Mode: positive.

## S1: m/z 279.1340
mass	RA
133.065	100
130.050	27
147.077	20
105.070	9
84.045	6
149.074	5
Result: Ion C14H19N2O4+, likely [M+H]+ of C14H18N2O4; structure open. Confidence 0.98. RT = 85 s.
Possible structures for C14H18N2O4 [M+H]+ (probability): NC(=O)CCC(NCC=Cc1ccc(O)cc1)C(=O)O (in silico) (0.08); NC(CCC(=O)NC1CCOc2ccccc21)C(=O)O (in silico) (0.05); not listed (0.87)
Annotated peaks: 147.077 = C5H11N2O3+; 133.065 = C9H9O+; 130.050 = C5H8NO3+; 105.070 = C8H9+; 84.045 = C4H6NO+

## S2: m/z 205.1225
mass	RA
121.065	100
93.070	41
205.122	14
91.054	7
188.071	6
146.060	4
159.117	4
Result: The ion is C13H17O2+. Confidence 1.00. RT = 91 s.
Annotated peaks: 205.122 = C13H17O2+ (precursor); 159.117 = C12H15+ (CH2O2 lost); 121.065 = C8H9O+ (C5H8O lost); 93.070 = C7H9+; 91.054 = C7H7+

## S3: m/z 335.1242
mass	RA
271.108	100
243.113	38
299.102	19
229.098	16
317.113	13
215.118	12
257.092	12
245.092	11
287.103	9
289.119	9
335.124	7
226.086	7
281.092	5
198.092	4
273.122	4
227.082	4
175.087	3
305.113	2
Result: The ion is C16H19N2O6+. Confidence 0.99. RT = 92 s.
Annotated peaks: 335.124 = C16H19N2O6+ (precursor); 317.113 = C16H17N2O5+ (H2O lost); 299.102 = C16H15N2O4+ (2 H2O lost); 289.119 = C15H17N2O4+ (CH2O2 lost); 287.103 = C15H15N2O4+ (CH4O2 lost); 281.092 = C16H13N2O3+ (3 H2O lost); 271.108 = C15H15N2O3+ (CH2O2 + H2O lost); 257.092 = C14H13N2O3+ (C2H6O3 lost); 245.092 = C13H13N2O3+ (C3H6O3 lost); 243.113 = C14H15N2O2+ (C2H4O4 lost); 229.098 = C13H13N2O2+; 226.086 = C14H12NO2+; 215.118 = C13H15N2O+; 198.092 = C13H12NO+

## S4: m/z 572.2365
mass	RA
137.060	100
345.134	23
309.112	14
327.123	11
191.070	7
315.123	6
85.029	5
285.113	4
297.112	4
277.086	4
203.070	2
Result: Ion C26H38NO13+, likely [M+NH4]+ of C26H34O13; structure open. Confidence 1.00. RT = 92 s.
Possible structures for C26H34O13 [M+NH4]+ (probability): COc1cc(C2OCC(O)(Cc3ccc(OC4OC(CO)C(O)C(O)C4O)c(OC)c3)C2(O)CO)ccc1O (0.06); COc1cc(CC2(O)COC(c3ccc(OC4OC(CO)C(O)C(O)C4O)c(OC)c3)C2(O)CO)ccc1O (0.04); not listed (0.90)
Annotated peaks: 345.134 = C19H21O6+; 315.123 = C18H19O5+; 309.112 = C19H17O4+; 297.112 = C18H17O4+; 285.113 = C17H17O4+; 277.086 = C18H13O3+; 191.070 = C11H11O3+; 137.060 = C8H9O2+; 85.029 = C4H5O2+

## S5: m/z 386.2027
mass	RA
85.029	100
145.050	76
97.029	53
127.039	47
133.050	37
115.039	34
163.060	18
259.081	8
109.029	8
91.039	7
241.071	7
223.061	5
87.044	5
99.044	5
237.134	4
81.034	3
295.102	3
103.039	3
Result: Ion C15H32NO10+, likely [M+NH4]+ of C15H28O10; structure open. Confidence 1.00. RT = 93 s.
Possible structures for C15H28O10 [M+NH4]+ (probability): CCCCOC1OC(COC2OCC(O)C(O)C2O)C(O)C(O)C1O (in silico) (0.07); CCC(C)OC1OC(COC2OCC(O)C(O)C2O)C(O)C(O)C1O (in silico) (0.05); CC(C)COC1OC(COC2OCC(O)C(O)C2O)C(O)C(O)C1O (in silico) (0.04); not listed (0.84)
Annotated peaks: 237.134 = C10H21O6+; 163.060 = C6H11O5+; 145.050 = C6H9O4+; 133.050 = C5H9O4+; 127.039 = C6H7O3+; 115.039 = C5H7O3+; 109.029 = C6H5O2+; 99.044 = C5H7O2+; 97.029 = C5H5O2+; 91.039 = C3H7O3+; 87.044 = C4H7O2+; 85.029 = C4H5O2+

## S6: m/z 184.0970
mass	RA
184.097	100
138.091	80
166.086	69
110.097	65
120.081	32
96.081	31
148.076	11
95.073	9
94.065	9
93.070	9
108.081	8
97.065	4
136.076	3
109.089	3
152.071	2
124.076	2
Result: Ion C9H14NO3+, likely [M+H]+ of C9H13NO3; structure open. Confidence 0.97. RT = 93 s.
Possible structures for C9H13NO3 [M+H]+ (probability): 2-(2,5-dimethylpyrrol-1-yl)-3-hydroxypropanoic acid, Cc1ccc(C)n1C(CO)C(=O)O (0.44); 3-(2,4-dimethyl-1H-pyrrol-3-yl)-2-hydroxypropanoic acid, Cc1c[nH]c(C)c1CC(O)C(=O)O (0.20); not listed (0.36)
Annotated peaks: 184.097 = C9H14NO3+ (precursor); 166.086 = C9H12NO2+ (H2O lost); 148.076 = C9H10NO+ (2 H2O lost); 138.091 = C8H12NO+ (CH2O2 lost); 120.081 = C8H10N+ (CH2O2 + H2O lost); 110.097 = C7H12N+ (C2H2O3 lost); 108.081 = C7H10N+ (C2H4O3 lost); 97.065 = C6H9O+ (C3H5NO2 lost); 96.081 = C6H10N+ (C3H4O3 lost); 94.065 = C6H8N+ (C3H6O3 lost); 93.070 = C7H9+ (C2H5NO3 lost)

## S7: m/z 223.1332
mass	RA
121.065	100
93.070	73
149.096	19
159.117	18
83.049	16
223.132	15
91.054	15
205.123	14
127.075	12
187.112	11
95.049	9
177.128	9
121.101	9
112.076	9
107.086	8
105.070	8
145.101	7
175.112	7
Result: Level 3: related to the [M+H-H2O]+ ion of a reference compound, CC(=O)CCCCC(=O)CCCCC(=O)O, with +C (+12.0000 Da). Ion formula C13H19O3+. The scaffold is a hypothesis. RT = 94 s.
Annotated peaks: 223.132 = C13H19O3+ (precursor); 205.123 = C13H17O2+ (H2O lost); 187.112 = C13H15O+ (2 H2O lost); 177.128 = C12H17O+ (CH2O2 lost); 175.112 = C12H15O+ (CH4O2 lost); 159.117 = C12H15+ (CH2O2 + H2O lost); 145.101 = C11H13+ (C2H6O3 lost); 127.075 = C7H11O2+ (C6H8O lost); 121.101 = C9H13+; 121.065 = C8H9O+; 107.086 = C8H11+; 105.070 = C8H9+; 95.049 = C6H7O+; 93.070 = C7H9+; 91.054 = C7H7+; 83.049 = C5H7O+

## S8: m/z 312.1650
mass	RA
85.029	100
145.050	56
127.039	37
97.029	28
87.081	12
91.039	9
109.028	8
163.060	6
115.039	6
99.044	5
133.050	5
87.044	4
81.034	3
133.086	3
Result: Ion C12H26NO8+, likely [M+NH4]+ of C12H22O8; structure open. Confidence 1.00. RT = 94 s.
Annotated peaks: 163.060 = C6H11O5+; 145.050 = C6H9O4+; 133.050 = C5H9O4+; 127.039 = C6H7O3+; 115.039 = C5H7O3+; 109.028 = C6H5O2+; 99.044 = C5H7O2+; 97.029 = C5H5O2+; 91.039 = C3H7O3+; 87.081 = C5H11O+; 87.044 = C4H7O2+; 85.029 = C4H5O2+

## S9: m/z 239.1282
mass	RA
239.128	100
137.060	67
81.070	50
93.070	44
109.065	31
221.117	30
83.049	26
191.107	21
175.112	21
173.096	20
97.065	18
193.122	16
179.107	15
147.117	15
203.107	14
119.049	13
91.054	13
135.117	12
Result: Ion C13H19O4+, likely [M+H]+ of C13H18O4; structure open. Confidence 0.76. RT = 98 s.
Annotated peaks: 239.128 = C13H19O4+ (precursor); 221.117 = C13H17O3+ (H2O lost); 203.107 = C13H15O2+ (2 H2O lost); 193.122 = C12H17O2+ (CH2O2 lost); 191.107 = C12H15O2+ (CH4O2 lost); 179.107 = C11H15O2+ (C2H4O2 lost); 175.112 = C12H15O+ (CH2O2 + H2O lost); 173.096 = C12H13O+ (CH6O3 lost); 147.117 = C11H15+ (C2H4O4 lost); 137.060 = C8H9O2+; 135.117 = C10H15+; 119.049 = C8H7O+; 109.065 = C7H9O+; 97.065 = C6H9O+; 93.070 = C7H9+; 91.054 = C7H7+; 83.049 = C5H7O+; 81.070 = C6H9+

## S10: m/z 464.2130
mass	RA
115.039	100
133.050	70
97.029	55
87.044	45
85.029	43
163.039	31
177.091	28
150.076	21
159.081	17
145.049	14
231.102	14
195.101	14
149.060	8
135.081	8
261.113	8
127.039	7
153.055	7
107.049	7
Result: The ion is C20H34NO11+. Confidence 1.00. RT = 102 s.
Annotated peaks: 231.102 = C14H15O3+; 195.101 = C11H15O3+; 177.091 = C11H13O2+; 163.039 = C9H7O3+; 159.081 = C11H11O+; 153.055 = C8H9O3+; 150.076 = C5H12NO4+; 149.060 = C9H9O2+; 145.049 = C6H9O4+; 135.081 = C9H11O+; 133.050 = C5H9O4+; 127.039 = C6H7O3+; 115.039 = C5H7O3+; 107.049 = C7H7O+; 97.029 = C5H5O2+; 87.044 = C4H7O2+; 85.029 = C4H5O2+

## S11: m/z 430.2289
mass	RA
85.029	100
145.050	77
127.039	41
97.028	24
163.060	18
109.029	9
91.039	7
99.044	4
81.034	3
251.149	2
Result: Ion C17H36NO11+, likely [M+NH4]+ of C17H32O11; structure open. Confidence 0.93. RT = 104 s.
Possible structures for C17H32O11 [M+NH4]+ (probability): CCCCCOC1OC(CO)C(OC2OC(CO)C(O)C(O)C2O)C(O)C1O (0.07); CCCC(C)OC1OC(COC2OC(CO)C(O)C(O)C2O)C(O)C(O)C1O (0.04); Isopentyl gentiobioside, CC(C)CCOC1OC(COC2OC(CO)C(O)C(O)C2O)C(O)C(O)C1O (0.03); not listed (0.86)
Annotated peaks: 163.060 = C6H11O5+; 145.050 = C6H9O4+; 127.039 = C6H7O3+; 109.029 = C6H5O2+; 99.044 = C5H7O2+; 97.028 = C5H5O2+; 91.039 = C3H7O3+; 85.029 = C4H5O2+

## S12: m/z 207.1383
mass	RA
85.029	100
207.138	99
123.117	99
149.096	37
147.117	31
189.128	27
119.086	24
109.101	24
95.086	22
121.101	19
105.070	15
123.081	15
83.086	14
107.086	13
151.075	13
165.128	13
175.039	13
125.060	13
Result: The ion is C13H19O2+. Confidence 1.00. RT = 114 s.
Annotated peaks: 207.138 = C13H19O2+ (precursor); 189.128 = C13H17O+ (H2O lost); 165.128 = C11H17O+ (C2H2O lost); 151.075 = C9H11O2+ (C4H8 lost); 149.096 = C10H13O+ (C3H6O lost); 147.117 = C11H15+ (C2H4O2 lost); 125.060 = C7H9O2+ (C6H10 lost); 123.117 = C9H15+ (C4H4O2 lost); 123.081 = C8H11O+ (C5H8O lost); 121.101 = C9H13+ (C4H6O2 lost); 119.086 = C9H11+ (C4H8O2 lost); 109.101 = C8H13+ (C5H6O2 lost); 107.086 = C8H11+; 105.070 = C8H9+; 95.086 = C7H11+; 85.029 = C4H5O2+; 83.086 = C6H11+

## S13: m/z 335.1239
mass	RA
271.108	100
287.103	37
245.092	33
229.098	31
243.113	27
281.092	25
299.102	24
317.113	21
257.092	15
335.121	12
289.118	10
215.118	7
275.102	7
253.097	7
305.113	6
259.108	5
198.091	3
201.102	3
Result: The ion is C16H19N2O6+. Confidence 0.99. RT = 114 s.
Annotated peaks: 335.121 = C16H19N2O6+ (precursor); 317.113 = C16H17N2O5+ (H2O lost); 305.113 = C15H17N2O5+ (CH2O lost); 299.102 = C16H15N2O4+ (2 H2O lost); 289.118 = C15H17N2O4+ (CH2O2 lost); 287.103 = C15H15N2O4+ (CH4O2 lost); 281.092 = C16H13N2O3+ (3 H2O lost); 275.102 = C14H15N2O4+ (C2H4O2 lost); 271.108 = C15H15N2O3+ (CH2O2 + H2O lost); 259.108 = C14H15N2O3+ (C2H4O3 lost); 257.092 = C14H13N2O3+ (C2H6O3 lost); 253.097 = C15H13N2O2+ (CH6O4 lost); 245.092 = C13H13N2O3+ (C3H6O3 lost); 243.113 = C14H15N2O2+ (C2H4O4 lost); 229.098 = C13H13N2O2+; 215.118 = C13H15N2O+

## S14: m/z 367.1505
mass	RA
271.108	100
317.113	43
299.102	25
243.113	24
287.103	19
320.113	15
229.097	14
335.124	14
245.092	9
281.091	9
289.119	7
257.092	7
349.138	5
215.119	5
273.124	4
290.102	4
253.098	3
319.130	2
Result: Ion C17H23N2O7+, likely [M+H]+ of C17H22N2O7; structure open. Confidence 0.98. RT = 115 s.
Annotated peaks: 335.124 = C16H19N2O6+ (CH4O lost); 320.113 = C16H18NO6+ (CH5NO lost); 317.113 = C16H17N2O5+ (CH6O2 lost); 299.102 = C16H15N2O4+ (CH8O3 lost); 289.119 = C15H17N2O4+ (C2H6O3 lost); 287.103 = C15H15N2O4+ (C2H8O3 lost); 273.124 = C15H17N2O3+ (C2H6O4 lost); 271.108 = C15H15N2O3+ (C2H8O4 lost); 257.092 = C14H13N2O3+; 245.092 = C13H13N2O3+; 243.113 = C14H15N2O2+; 229.097 = C13H13N2O2+; 215.119 = C13H15N2O+

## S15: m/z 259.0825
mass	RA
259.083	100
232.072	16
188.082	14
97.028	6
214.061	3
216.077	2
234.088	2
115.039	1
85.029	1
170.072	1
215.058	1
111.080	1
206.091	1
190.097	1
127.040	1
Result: Ion C12H11N4O3+, likely [M+H]+ of C12H10N4O3; structure open. Confidence 0.99. RT = 117 s.
Possible structures for C12H10N4O3 [M+H]+ (probability): 11-hydroxylumichrome, Cc1cc2nc3[nH]c(=O)[nH]c(=O)c3nc2cc1CO (0.15); 10-(2-hydroxyethyl)benzo[g]pteridine-2,4-dione, O=c1nc2n(CCO)c3ccccc3nc-2c(=O)[nH]1 (0.11); 8-methoxy-7-methyl-1H-benzo[g]pteridine-2,4-dione, COc1cc2nc3[nH]c(=O)[nH]c(=O)c3nc2cc1C (0.05); 10-hydroxy-7,8-dimethylbenzo[g]pteridine-2,4-dione, Cc1cc2nc3c(=O)[nH]c(=O)nc-3n(O)c2cc1C (0.03); not listed (0.66)
Annotated peaks: 259.083 = C12H11N4O3+ (precursor); 232.072 = C11H10N3O3+ (HCN lost); 216.077 = C11H10N3O2+ (HNCO lost); 214.061 = C11H8N3O2+ (CH3NO lost); 188.082 = C10H10N3O+ (C2HNO2 lost); 170.072 = C10H8N3+ (C2H3NO3 lost); 115.039 = C5H7O3+; 97.028 = C5H5O2+; 85.029 = C4H5O2+

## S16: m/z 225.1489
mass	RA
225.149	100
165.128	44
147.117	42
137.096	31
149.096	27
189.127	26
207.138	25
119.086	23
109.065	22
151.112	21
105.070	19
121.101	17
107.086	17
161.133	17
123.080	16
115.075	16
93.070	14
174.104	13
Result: The ion is C13H21O3+. Confidence 0.99. RT = 127 s.
Annotated peaks: 225.149 = C13H21O3+ (precursor); 207.138 = C13H19O2+ (H2O lost); 189.127 = C13H17O+ (2 H2O lost); 174.104 = C12H14O+•; 165.128 = C11H17O+ (C2H4O2 lost); 161.133 = C12H17+ (CH2O2 + H2O lost); 151.112 = C10H15O+ (C3H6O2 lost); 149.096 = C10H13O+ (C3H8O2 lost); 147.117 = C11H15+ (C2H6O3 lost); 137.096 = C9H13O+ (C4H8O2 lost); 123.080 = C8H11O+; 121.101 = C9H13+; 119.086 = C9H11+; 115.075 = C6H11O2+; 109.065 = C7H9O+; 107.086 = C8H11+; 105.070 = C8H9+; 93.070 = C7H9+

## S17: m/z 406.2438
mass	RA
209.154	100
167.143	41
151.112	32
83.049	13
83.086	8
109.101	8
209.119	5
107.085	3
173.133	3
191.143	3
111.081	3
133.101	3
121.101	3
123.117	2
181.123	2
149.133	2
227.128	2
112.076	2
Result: Ion C19H36NO8+, likely [M+NH4]+ of C19H32O8; structure open. Confidence 0.97. RT = 134 s.
Annotated peaks: 209.154 = C13H21O2+; 167.143 = C11H19O+; 151.112 = C10H15O+; 109.101 = C8H13+; 83.086 = C6H11+; 83.049 = C5H7O+

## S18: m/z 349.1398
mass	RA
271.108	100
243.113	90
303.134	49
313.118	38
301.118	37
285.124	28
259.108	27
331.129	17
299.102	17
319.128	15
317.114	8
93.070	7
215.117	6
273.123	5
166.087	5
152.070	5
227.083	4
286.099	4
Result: The ion is C17H21N2O6+. Confidence 0.99. RT = 136 s.
Annotated peaks: 331.129 = C17H19N2O5+ (H2O lost); 319.128 = C16H19N2O5+ (CH2O lost); 317.114 = C16H17N2O5+ (CH4O lost); 313.118 = C17H17N2O4+ (2 H2O lost); 303.134 = C16H19N2O4+ (CH2O2 lost); 301.118 = C16H17N2O4+ (CH4O2 lost); 299.102 = C16H15N2O4+ (CH6O2 lost); 285.124 = C16H17N2O3+ (CH2O2 + H2O lost); 273.123 = C15H17N2O3+ (C2H4O3 lost); 271.108 = C15H15N2O3+ (C2H6O3 lost); 259.108 = C14H15N2O3+ (C3H6O3 lost); 243.113 = C14H15N2O2+; 215.117 = C13H15N2O+; 166.087 = C9H12NO2+; 152.070 = C8H10NO2+; 93.070 = C7H9+

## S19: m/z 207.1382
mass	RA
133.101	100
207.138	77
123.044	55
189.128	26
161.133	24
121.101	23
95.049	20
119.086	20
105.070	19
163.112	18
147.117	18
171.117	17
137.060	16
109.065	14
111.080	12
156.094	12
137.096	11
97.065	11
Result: The ion is C13H19O2+. Confidence 1.00. RT = 137 s.
Annotated peaks: 207.138 = C13H19O2+ (precursor); 189.128 = C13H17O+ (H2O lost); 171.117 = C13H15+ (2 H2O lost); 163.112 = C11H15O+ (C2H4O lost); 161.133 = C12H17+ (CH2O2 lost); 156.094 = C12H12+•; 147.117 = C11H15+ (C2H4O2 lost); 137.096 = C9H13O+ (C4H6O lost); 137.060 = C8H9O2+ (C5H10 lost); 133.101 = C10H13+ (C3H6O2 lost); 123.044 = C7H7O2+ (C6H12 lost); 121.101 = C9H13+ (C4H6O2 lost); 119.086 = C9H11+ (C4H8O2 lost); 111.080 = C7H11O+ (C6H8O lost); 109.065 = C7H9O+ (C6H10O lost); 105.070 = C8H9+; 97.065 = C6H9O+; 95.049 = C6H7O+

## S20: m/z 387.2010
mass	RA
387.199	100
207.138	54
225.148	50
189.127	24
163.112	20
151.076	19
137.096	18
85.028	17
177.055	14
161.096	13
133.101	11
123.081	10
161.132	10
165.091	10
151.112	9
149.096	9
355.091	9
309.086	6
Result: Ion C19H31O8+, likely [M+H]+ of C19H30O8; structure open. Confidence 0.84. RT = 141 s.
Annotated peaks: 387.199 = C19H31O8+ (precursor); 225.148 = C13H21O3+; 207.138 = C13H19O2+; 189.127 = C13H17O+; 177.055 = C10H9O3+; 165.091 = C10H13O2+; 163.112 = C11H15O+; 161.132 = C12H17+; 161.096 = C11H13O+; 151.112 = C10H15O+; 151.076 = C9H11O2+; 149.096 = C10H13O+; 137.096 = C9H13O+; 133.101 = C10H13+; 123.081 = C8H11O+; 85.028 = C4H5O2+

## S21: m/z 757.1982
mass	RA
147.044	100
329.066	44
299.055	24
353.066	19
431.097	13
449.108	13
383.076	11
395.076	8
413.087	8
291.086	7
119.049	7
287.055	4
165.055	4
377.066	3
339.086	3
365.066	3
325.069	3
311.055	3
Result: C36H36O18, [M+H]+: Isoorientin-2''-O-(6'''-(E)-P-coumaroyl)-glucoside or an isomer (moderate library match). O=C(C=Cc1ccc(O)cc1)OCC1OC(OC2C(c3c(O)cc4oc(-c5ccc(O)c(O)c5)cc(=O)c4c3O)OC(CO)C(O)C2O)C(O)C(O)C1O. RT = 146 s.
Annotated peaks: 449.108 = C21H21O11+; 413.087 = C21H17O9+; 383.076 = C20H15O8+; 377.066 = C21H13O7+; 353.066 = C19H13O7+; 329.066 = C17H13O7+; 299.055 = C16H11O6+; 291.086 = C15H15O6+; 287.055 = C15H11O6+; 165.055 = C9H9O3+; 147.044 = C9H7O2+

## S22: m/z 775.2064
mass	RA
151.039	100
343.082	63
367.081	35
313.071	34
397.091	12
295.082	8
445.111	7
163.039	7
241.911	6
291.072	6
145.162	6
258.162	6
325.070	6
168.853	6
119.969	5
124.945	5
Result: Ion C36H39O19+, likely [M+H]+ of C36H38O19; structure open. Confidence 0.92. RT = 151 s.
Possible structures for C36H38O19 [M+H]+ (probability): COc1cc(C(=O)OCC2OC(OC3C(c4c(OC)cc5oc(-c6ccc(O)c(O)c6)cc(=O)c5c4O)OC(CO)C(O)C3O)C(O)C(O)C2O)ccc1O (in silico) (0.13); COc1cc(C(=O)OCC2OC(OC3C(c4c(O)cc5oc(-c6ccc(O)c(OC)c6)cc(=O)c5c4O)OC(CO)C(O)C3O)C(O)C(O)C2O)ccc1O (in silico) (0.08); not listed (0.79)
Annotated peaks: 397.091 = C21H17O8+; 367.081 = C20H15O7+; 343.082 = C18H15O7+; 325.070 = C18H13O6+; 313.071 = C17H13O6+; 295.082 = C14H15O7+; 291.072 = C11H15O9+; 163.039 = C9H7O3+; 151.039 = C8H7O3+

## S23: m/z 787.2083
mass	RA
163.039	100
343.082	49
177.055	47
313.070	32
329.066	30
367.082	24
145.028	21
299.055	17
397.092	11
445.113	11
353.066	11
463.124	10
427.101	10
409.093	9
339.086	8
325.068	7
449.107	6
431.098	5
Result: Ion C37H39O19+, likely [M+H]+ of C37H38O19; structure open. Confidence 0.99. RT = 152 s.
Possible structures for C37H38O19 [M+H]+ (probability): COc1cc(-c2cc(=O)c3c(O)c(C4OC(CO)C(O)C(O)C4OC4OC(COC(=O)C=Cc5ccc(O)c(O)c5)C(O)C(O)C4O)c(O)cc3o2)ccc1O (in silico) (0.09); COc1cc2oc(-c3ccc(O)c(O)c3)cc(=O)c2c(O)c1C1OC(CO)C(O)C(O)C1OC1OC(COC(=O)C=Cc2ccc(O)c(O)c2)C(O)C(O)C1O (in silico) (0.06); not listed (0.85)
Annotated peaks: 463.124 = C22H23O11+; 449.107 = C21H21O11+; 445.113 = C22H21O10+; 431.098 = C21H19O10+; 427.101 = C22H19O9+; 409.093 = C22H17O8+; 397.092 = C21H17O8+; 367.082 = C20H15O7+; 353.066 = C19H13O7+; 343.082 = C18H15O7+; 339.086 = C19H15O6+; 329.066 = C17H13O7+; 313.070 = C17H13O6+; 299.055 = C16H11O6+; 177.055 = C10H9O3+; 163.039 = C9H7O3+; 145.028 = C9H5O2+

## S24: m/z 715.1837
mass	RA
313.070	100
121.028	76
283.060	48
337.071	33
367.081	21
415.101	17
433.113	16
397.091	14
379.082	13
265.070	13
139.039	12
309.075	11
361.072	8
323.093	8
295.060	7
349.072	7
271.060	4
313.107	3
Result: Ion C34H35O17+, likely [M+H]+ of C34H34O17; structure open. Class: Flavonoids. Confidence 0.99. RT = 153 s.
Possible structures for C34H34O17 [M+H]+ (probability): O=C(OCC1OC(OC2C(c3c(O)cc4oc(-c5ccc(O)cc5)cc(=O)c4c3O)OC(CO)C(O)C2O)C(O)C(O)C1O)c1ccc(O)cc1 (in silico) (0.15); O=C(OCC1OC(Oc2cc3oc(-c4ccc(O)cc4)cc(=O)c3c(O)c2C2OC(CO)C(O)C(O)C2O)C(O)C(O)C1O)c1ccc(O)cc1 (in silico) (0.06); not listed (0.79)
Annotated peaks: 433.113 = C21H21O10+; 397.091 = C21H17O8+; 379.082 = C21H15O7+; 367.081 = C20H15O7+; 361.072 = C21H13O6+; 349.072 = C20H13O6+; 337.071 = C19H13O6+; 313.070 = C17H13O6+; 309.075 = C18H13O5+; 295.060 = C17H11O5+; 283.060 = C16H11O5+; 271.060 = C15H11O5+; 139.039 = C7H7O3+; 121.028 = C7H5O2+

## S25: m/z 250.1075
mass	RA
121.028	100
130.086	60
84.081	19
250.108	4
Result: Ion C13H16NO4+, likely [M+H]+ of C13H15NO4; structure open. Confidence 0.98. RT = 154 s.
Possible structures for C13H15NO4 [M+H]+ (probability): 1-(4-hydroxybenzoyl)piperidine-2-carboxylic acid, O=C(O)C1CCCCN1C(=O)c1ccc(O)cc1 (0.12); 1-(4-hydroxybenzoyl)-2-methylpyrrolidine-2-carboxylic acid, CC1(C(=O)O)CCCN1C(=O)c1ccc(O)cc1 (0.05); not listed (0.83)
Annotated peaks: 250.108 = C13H16NO4+ (precursor); 130.086 = C6H12NO2+; 121.028 = C7H5O2+; 84.081 = C5H10N+

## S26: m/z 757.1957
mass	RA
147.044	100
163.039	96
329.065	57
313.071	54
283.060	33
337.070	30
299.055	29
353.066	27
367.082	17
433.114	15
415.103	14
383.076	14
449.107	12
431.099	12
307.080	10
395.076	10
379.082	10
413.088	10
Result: Ion C36H37O18+, likely [M+H]+ of C36H36O18; structure open. Confidence 0.97. RT = 155 s.
Annotated peaks: 449.107 = C21H21O11+; 433.114 = C21H21O10+; 431.099 = C21H19O10+; 415.103 = C21H19O9+; 413.088 = C21H17O9+; 395.076 = C21H15O8+; 383.076 = C20H15O8+; 379.082 = C21H15O7+; 367.082 = C20H15O7+; 353.066 = C19H13O7+; 337.070 = C19H13O6+; 329.065 = C17H13O7+; 313.071 = C17H13O6+; 299.055 = C16H11O6+; 283.060 = C16H11O5+; 163.039 = C9H7O3+; 147.044 = C9H7O2+

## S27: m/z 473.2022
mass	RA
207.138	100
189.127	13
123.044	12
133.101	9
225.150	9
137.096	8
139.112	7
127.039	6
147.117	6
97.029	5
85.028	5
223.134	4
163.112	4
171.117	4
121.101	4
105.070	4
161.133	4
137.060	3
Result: The ion is C22H33O11+. Confidence 0.99. RT = 157 s.
Annotated peaks: 225.150 = C13H21O3+; 223.134 = C13H19O3+; 207.138 = C13H19O2+; 189.127 = C13H17O+; 171.117 = C13H15+; 163.112 = C11H15O+; 147.117 = C11H15+; 139.112 = C9H15O+; 137.096 = C9H13O+; 133.101 = C10H13+; 127.039 = C6H7O3+; 123.044 = C7H7O2+; 97.029 = C5H5O2+; 85.028 = C4H5O2+

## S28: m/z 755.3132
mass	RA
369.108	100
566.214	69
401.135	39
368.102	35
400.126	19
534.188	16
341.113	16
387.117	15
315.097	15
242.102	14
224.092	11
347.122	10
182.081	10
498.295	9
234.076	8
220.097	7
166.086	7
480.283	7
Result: No confident match or formula. RT = 169 s

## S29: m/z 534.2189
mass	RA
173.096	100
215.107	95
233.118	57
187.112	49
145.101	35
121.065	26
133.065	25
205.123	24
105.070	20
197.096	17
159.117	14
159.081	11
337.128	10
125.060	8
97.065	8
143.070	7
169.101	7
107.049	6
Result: Ion C23H36NO13+, likely [M+NH4]+ of C23H32O13; structure open. Confidence 1.00. RT = 173 s.
Annotated peaks: 337.128 = C17H21O7+; 233.118 = C14H17O3+; 215.107 = C14H15O2+; 205.123 = C13H17O2+; 197.096 = C14H13O+; 187.112 = C13H15O+; 173.096 = C12H13O+; 169.101 = C13H13+; 159.117 = C12H15+; 159.081 = C11H11O+; 145.101 = C11H13+; 143.070 = C7H11O3+; 133.065 = C9H9O+; 125.060 = C7H9O2+; 121.065 = C8H9O+; 107.049 = C7H7O+; 105.070 = C8H9+; 97.065 = C6H9O+

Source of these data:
Sample origin: Cucumis melo
Instrument: Q Exactive
Study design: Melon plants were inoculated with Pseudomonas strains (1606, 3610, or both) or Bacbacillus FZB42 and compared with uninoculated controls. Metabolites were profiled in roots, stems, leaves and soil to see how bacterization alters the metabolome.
Treatment: Bacillus FZB42
Material: leaf 5
Dataset: bacterized plants
